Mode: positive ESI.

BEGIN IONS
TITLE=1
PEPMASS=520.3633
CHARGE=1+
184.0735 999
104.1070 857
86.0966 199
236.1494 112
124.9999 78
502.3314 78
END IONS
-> [M+H]+ of LDGTS 20:5, C30H49NO6 (rule-based lipid annotation). It comes off at 9.8 min.

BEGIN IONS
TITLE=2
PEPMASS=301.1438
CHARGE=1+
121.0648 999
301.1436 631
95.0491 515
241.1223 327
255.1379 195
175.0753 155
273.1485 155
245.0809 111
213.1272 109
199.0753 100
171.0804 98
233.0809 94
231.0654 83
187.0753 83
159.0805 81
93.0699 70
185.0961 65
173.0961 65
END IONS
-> Fragments: 121.0648 C8H9O+, 95.0491 C6H7O+. Ion formula C18H21O4+; adduct and structure open. It comes off at 9.9 min.

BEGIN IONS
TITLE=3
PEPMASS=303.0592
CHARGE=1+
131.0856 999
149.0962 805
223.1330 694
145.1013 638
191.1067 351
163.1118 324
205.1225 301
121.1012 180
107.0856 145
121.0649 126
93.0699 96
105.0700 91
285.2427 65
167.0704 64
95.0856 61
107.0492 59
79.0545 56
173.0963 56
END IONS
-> Fragments: 223.1330 C13H19O3+, 205.1225 C13H17O2+, 191.1067 C12H15O2+, 163.1118 C11H15O+, 121.1012 C9H13+, 107.0856 C8H11+. Ion C13H20BrO3+, likely [M+H]+ of C13H19BrO3; structure open. It comes off at 9.9 min.

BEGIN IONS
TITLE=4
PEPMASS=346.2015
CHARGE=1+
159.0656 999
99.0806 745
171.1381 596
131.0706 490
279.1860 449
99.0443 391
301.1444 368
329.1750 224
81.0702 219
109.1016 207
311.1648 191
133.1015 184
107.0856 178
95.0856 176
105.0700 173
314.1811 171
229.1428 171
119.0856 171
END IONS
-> Fragment formulas: 171.1381 C10H19O2+, 159.0656 C7H11O4+, 131.0706 C6H11O3+, 99.0806 C6H11O+. Ion formula C20H28NO4+; adduct and structure open. It comes off at 9.9 min.

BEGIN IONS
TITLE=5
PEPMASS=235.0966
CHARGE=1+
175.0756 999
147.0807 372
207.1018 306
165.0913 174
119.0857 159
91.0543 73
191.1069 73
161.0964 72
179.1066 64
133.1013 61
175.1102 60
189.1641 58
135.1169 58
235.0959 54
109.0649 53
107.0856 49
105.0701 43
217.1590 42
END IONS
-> Ion formula C13H15O4+; adduct and structure open. It comes off at 9.9 min.

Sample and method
Source given for the study: Ocean Environmental Samples
Mass spectrometer: Q Exactive
Study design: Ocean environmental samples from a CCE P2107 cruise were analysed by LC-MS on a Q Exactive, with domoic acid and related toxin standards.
Method: Q Exactive
Setting: ocean, CCE P2107 cruise
Title: 220420 CCEP2107JA EnvMetabOrbi
